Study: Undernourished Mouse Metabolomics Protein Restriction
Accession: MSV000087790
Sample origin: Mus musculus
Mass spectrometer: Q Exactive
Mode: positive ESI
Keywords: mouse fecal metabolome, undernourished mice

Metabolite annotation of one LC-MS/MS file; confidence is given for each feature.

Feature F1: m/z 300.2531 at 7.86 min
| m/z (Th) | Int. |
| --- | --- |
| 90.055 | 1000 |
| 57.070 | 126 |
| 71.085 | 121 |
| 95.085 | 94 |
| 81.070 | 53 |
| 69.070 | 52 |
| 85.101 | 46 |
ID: [M+H]+, C17H33NO3, CCCCCCCCCCCCCC(=O)NC(C)C(=O)O, Ala-C14:0 [level 2] The spectrum does not place double bonds or branches.
Peak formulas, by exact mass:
57.070: C4H9+
69.070: C5H9+
71.085: C5H11+
81.070: C6H9+
85.101: C6H13+
90.055: C3H8NO2+
95.085: C7H11+

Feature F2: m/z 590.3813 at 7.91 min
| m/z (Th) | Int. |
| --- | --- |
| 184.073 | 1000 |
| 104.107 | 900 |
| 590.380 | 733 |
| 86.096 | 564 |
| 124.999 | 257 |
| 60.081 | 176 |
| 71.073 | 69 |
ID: Composition C30H57NO8P+; not identified further. Likely class: Glycerophospholipids. Confidence 1.00.
Peak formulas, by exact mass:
60.081: C3H10N+
86.096: C5H12N+
104.107: C5H14NO+
124.999: C2H6O4P+
184.073: C5H15NO4P+
590.380: C30H57NO8P+ precursor

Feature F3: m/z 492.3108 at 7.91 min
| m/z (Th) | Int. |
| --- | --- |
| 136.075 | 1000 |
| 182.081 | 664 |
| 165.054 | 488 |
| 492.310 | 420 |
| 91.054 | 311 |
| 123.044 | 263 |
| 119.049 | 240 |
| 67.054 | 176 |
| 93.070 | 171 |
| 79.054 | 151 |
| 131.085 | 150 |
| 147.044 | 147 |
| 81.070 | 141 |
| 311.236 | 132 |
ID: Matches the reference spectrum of FA 22:6 amide of tyrosine: C31H41NO4, ion [M+H]+. The chain is known only by its carbons and double bonds. (N-acyl amide).
Peak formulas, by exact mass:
67.054: C5H7+
79.054: C6H7+
81.070: C6H9+
91.054: C7H7+
93.070: C7H9+
119.049: C8H7O+
123.044: C7H7O2+
131.085: C10H11+
136.075: C8H10NO+
147.044: C9H7O2+
165.054: C9H9O3+
182.081: C9H12NO3+
492.310: C31H42NO4+ precursor

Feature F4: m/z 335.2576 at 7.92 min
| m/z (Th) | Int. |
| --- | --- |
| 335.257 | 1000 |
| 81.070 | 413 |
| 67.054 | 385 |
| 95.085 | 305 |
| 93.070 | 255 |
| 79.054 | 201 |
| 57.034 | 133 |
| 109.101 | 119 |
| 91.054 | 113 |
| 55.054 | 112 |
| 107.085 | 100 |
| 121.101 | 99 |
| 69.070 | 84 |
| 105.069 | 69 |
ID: Composition C21H35O3+; not identified further. Confidence 1.00.
Peak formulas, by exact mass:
55.054: C4H7+
57.034: C3H5O+
67.054: C5H7+
69.070: C5H9+
79.054: C6H7+
81.070: C6H9+
91.054: C7H7+
93.070: C7H9+
95.085: C7H11+
105.069: C8H9+
107.085: C8H11+
109.101: C8H13+
121.101: C9H13+
335.257: C21H35O3+ precursor

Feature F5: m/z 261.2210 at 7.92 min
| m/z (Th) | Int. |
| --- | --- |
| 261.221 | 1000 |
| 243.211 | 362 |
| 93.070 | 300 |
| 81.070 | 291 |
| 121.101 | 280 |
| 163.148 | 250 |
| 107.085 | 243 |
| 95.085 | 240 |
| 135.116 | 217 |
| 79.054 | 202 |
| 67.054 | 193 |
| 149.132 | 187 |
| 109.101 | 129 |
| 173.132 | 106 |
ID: Composition C18H29O+; not identified further. Confidence 1.00.
Peak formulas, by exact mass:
67.054: C5H7+
79.054: C6H7+
81.070: C6H9+
93.070: C7H9+
95.085: C7H11+
107.085: C8H11+
109.101: C8H13+
121.101: C9H13+
135.116: C10H15+
149.132: C11H17+
163.148: C12H19+ (C6H10O lost)
173.132: C13H17+ (C5H12O lost)
243.211: C18H27+ (H2O lost)
261.221: C18H29O+ precursor

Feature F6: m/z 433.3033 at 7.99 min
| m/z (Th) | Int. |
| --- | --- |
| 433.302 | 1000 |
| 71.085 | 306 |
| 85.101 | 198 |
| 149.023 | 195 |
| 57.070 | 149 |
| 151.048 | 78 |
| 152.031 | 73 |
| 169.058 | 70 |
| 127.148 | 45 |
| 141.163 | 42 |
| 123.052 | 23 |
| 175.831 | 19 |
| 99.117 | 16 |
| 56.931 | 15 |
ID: C23H42N2NaO4+; most likely C23H42N2O4 as [M+Na]+. No structure assigned. Likely class: Carboxylic acids and derivatives. Another ion of the same compound would help confirm this. Confidence 0.92.
Peak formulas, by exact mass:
57.070: C4H9+
71.085: C5H11+
85.101: C6H13+
99.117: C7H15+
123.052: C4H8N2NaO+
127.148: C9H19+
141.163: C10H21+
149.023: C8H5O3+
151.048: C5H8N2NaO2+
152.031: C5H7NNaO3+
169.058: C5H10N2NaO3+
433.302: C23H42N2NaO4+ precursor

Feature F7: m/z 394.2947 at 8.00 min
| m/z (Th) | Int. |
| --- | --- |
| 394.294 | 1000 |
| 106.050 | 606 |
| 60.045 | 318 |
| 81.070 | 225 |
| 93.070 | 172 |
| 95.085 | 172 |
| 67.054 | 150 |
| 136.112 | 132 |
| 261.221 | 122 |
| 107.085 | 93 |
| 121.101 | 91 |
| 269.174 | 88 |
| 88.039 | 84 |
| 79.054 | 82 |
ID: [M+H]+ of C23H39NO4. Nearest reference: FA 20:3 amide of serine; the fit is partial. Class: N-acyl amide.
Peak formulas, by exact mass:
60.045: C2H6NO+
67.054: C5H7+
79.054: C6H7+
81.070: C6H9+
88.039: C3H6NO2+
93.070: C7H9+
95.085: C7H11+
106.050: C3H8NO3+
107.085: C8H11+
121.101: C9H13+
394.294: C23H40NO4+ precursor

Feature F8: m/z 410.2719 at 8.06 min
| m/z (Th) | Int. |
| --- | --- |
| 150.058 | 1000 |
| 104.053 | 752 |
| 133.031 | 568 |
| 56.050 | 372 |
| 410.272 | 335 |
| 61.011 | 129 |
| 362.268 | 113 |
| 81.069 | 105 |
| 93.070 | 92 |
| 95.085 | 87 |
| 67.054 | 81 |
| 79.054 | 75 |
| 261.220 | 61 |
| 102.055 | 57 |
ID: C23H40NO3S+; most likely C23H39NO3S as [M+H]+. No structure assigned. Likely class: Carboxylic acids and derivatives. Confidence 0.99.
Peak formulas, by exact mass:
56.050: C3H6N+
61.011: C2H5S+
67.054: C5H7+
79.054: C6H7+
81.069: C6H9+
93.070: C7H9+
95.085: C7H11+
102.055: C4H8NO2+
104.053: C4H10NS+
133.031: C5H9O2S+
150.058: C5H12NO2S+
261.220: C18H29O+
362.268: C22H36NO3+ (CH4S lost)
410.272: C23H40NO3S+ precursor
